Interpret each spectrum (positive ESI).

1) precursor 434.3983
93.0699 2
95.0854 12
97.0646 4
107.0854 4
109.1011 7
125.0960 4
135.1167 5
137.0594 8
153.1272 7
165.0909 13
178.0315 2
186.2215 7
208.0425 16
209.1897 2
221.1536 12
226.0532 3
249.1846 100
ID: Composition C28H52NO2+; not identified further. (p = 0.99). Elutes at 332 s.
Peak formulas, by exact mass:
m/z 95.0854 C7H11+
m/z 109.1011 C8H13+
m/z 135.1167 C10H15+
m/z 137.0594 C8H9O2+
m/z 153.1272 C10H17O+
m/z 165.0909 C10H13O2+
m/z 186.2215 C12H28N+
m/z 221.1536 C14H21O2+
m/z 249.1846 C16H25O2+

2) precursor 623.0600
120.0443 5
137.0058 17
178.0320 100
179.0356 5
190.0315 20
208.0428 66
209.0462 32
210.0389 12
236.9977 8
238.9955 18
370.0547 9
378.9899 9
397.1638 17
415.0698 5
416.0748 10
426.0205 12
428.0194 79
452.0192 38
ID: No confident match or formula. Elutes at 332 s.

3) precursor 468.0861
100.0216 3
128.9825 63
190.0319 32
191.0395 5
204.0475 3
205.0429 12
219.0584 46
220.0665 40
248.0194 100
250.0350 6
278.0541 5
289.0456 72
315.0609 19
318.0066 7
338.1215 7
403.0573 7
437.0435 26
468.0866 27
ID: Ion C23H22N3O2S3+, likely [M+H]+ of C23H21N3O2S3; structure open. (p = 0.98). Elutes at 335 s.
Peak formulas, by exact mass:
m/z 128.9825 C5H5S2+
m/z 190.0319 C10H8NOS+
m/z 205.0429 C10H9N2OS+
m/z 219.0584 C11H11N2OS+
m/z 220.0665 C11H12N2OS+•
m/z 248.0194 C12H10NOS2+
m/z 250.0350 C12H12NOS2+
m/z 289.0456 C14H13N2OS2+
m/z 315.0609 C16H15N2OS2+
m/z 318.0066 C15H12NOS3+
m/z 338.1215 C20H20NO2S+
m/z 403.0573 C22H15N2O2S2+ (CH7NS lost)
m/z 437.0435 C22H17N2O2S3+ (CH5N lost)
m/z 468.0866 C23H22N3O2S3+ precursor

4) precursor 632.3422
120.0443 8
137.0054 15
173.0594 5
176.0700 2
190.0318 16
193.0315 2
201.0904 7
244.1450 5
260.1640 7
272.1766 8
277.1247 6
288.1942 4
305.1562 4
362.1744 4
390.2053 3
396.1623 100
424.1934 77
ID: No confident match or formula. Elutes at 337 s.

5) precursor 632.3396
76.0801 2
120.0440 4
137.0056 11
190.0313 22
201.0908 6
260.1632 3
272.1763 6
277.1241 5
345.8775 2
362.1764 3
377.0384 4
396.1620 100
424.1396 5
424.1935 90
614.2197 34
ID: Not annotated. Elutes at 339 s.

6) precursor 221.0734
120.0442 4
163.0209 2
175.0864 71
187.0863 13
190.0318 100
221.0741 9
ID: Ion C11H13N2OS+, likely [M+H]+ of C11H12N2OS; structure open. (p = 0.95). Elutes at 341 s.
Peak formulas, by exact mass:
m/z 120.0442 C7H6NO+
m/z 175.0864 C10H11N2O+ (CH2S lost)
m/z 187.0863 C11H11N2O+ (H2S lost)
m/z 190.0318 C10H8NOS+ (CH5N lost)
m/z 221.0741 C11H13N2OS+ precursor
Structure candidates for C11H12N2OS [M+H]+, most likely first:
CN1C(=O)c2ccccc2NC12CSC2 (in silico): 0.14
none of these: 0.86

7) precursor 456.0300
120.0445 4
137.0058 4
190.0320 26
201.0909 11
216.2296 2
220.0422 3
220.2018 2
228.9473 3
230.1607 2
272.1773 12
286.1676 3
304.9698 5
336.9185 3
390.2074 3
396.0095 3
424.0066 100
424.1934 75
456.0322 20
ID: Not annotated. Elutes at 343 s.

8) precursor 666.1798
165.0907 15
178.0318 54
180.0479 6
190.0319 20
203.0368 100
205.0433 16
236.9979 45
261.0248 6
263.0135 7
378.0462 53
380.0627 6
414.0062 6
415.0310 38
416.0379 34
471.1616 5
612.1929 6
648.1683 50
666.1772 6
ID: No confident match or formula. Elutes at 344 s.

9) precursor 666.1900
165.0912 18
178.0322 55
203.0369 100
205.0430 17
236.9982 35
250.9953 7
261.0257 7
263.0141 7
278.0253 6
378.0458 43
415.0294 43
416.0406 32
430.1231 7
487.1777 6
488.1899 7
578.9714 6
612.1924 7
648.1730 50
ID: Unassigned. Elutes at 344 s.

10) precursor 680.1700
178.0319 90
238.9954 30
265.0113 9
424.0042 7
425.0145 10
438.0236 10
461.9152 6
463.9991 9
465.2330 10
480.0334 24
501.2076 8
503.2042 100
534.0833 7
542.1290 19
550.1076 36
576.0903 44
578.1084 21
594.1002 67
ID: No confident match or formula. Elutes at 345 s.

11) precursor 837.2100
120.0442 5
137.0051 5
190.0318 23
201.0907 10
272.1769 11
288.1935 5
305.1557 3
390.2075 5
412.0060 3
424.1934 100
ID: No confident match or formula. Elutes at 357 s.

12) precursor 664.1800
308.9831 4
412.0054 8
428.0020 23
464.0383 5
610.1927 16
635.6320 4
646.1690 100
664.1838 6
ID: Best formula C24H28F3N7O12 as [M+H]+; not identified further. Elutes at 358 s.
Peak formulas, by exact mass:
m/z 610.1927 C24H29FN7O11+ (F2O lost)
m/z 646.1690 C24H27F3N7O11+ (H2O lost)
m/z 664.1838 C24H29F3N7O12+ precursor

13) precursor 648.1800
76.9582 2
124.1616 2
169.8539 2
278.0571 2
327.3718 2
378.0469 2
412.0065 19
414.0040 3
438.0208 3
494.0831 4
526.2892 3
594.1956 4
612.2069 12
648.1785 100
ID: Unassigned. Elutes at 360 s.

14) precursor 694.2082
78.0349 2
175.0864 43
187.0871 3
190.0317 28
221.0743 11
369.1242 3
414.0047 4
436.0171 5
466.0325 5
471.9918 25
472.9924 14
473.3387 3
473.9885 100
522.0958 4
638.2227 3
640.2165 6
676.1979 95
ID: Best formula C31H30F2N9O6P as [M+H]+; not identified further. Elutes at 371 s.
Peak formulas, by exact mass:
m/z 640.2165 C31H31N9O5P+ (F2O lost)
m/z 676.1979 C31H29F2N9O5P+ (H2O lost)

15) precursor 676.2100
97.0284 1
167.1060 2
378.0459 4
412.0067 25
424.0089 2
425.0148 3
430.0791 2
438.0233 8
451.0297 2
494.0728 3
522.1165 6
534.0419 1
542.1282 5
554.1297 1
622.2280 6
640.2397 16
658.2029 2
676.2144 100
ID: No annotation. Elutes at 374 s.

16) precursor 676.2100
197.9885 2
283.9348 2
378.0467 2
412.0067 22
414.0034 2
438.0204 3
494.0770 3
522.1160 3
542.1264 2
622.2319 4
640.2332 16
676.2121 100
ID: No confident match or formula. Elutes at 380 s.

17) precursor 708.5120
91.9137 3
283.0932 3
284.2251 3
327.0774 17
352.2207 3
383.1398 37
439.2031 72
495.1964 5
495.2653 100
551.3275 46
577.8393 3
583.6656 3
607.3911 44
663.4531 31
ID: Unassigned. Elutes at 453 s.

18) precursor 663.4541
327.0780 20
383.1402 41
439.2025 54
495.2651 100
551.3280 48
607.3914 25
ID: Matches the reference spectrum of Tris(2,4-di-tert-butylphenyl)phosphate. Formula C42H63O4P, ion [M+H]+, structure CC(C)(C)c1ccc(OP(=O)(Oc2ccc(C(C)(C)C)cc2C(C)(C)C)Oc2ccc(C(C)(C)C)cc2C(C)(C)C)c(C(C)(C)C)c1. Belongs to Organic phosphoric acids and derivatives. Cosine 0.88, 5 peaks. May be an in-source fragment of scan 17. Elutes at 453 s.
Peak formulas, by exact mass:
m/z 383.1402 C22H24O4P+
m/z 439.2025 C26H32O4P+
m/z 495.2651 C30H40O4P+
m/z 551.3280 C34H48O4P+
m/z 607.3914 C38H56O4P+ (C4H8 lost)

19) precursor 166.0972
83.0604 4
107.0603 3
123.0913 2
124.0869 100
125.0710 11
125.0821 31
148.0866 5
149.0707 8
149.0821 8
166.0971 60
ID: Composition C8H12N3O+; not identified further. (p = 0.99). Elutes at 459 s.
Peak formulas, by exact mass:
m/z 83.0604 C4H7N2+ (C4H5NO lost)
m/z 124.0869 C6H10N3+ (C2H2O lost)
m/z 125.0710 C6H9N2O+ (C2H3N lost)
m/z 148.0866 C8H10N3+ (H2O lost)
m/z 149.0707 C8H9N2O+ (NH3 lost)
m/z 166.0971 C8H12N3O+ precursor

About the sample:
Source: Pseudomonas
MS platform: Q Exactive
Data set: Fractions Pseudomonas
Tags: Bioactivity guided fractionation
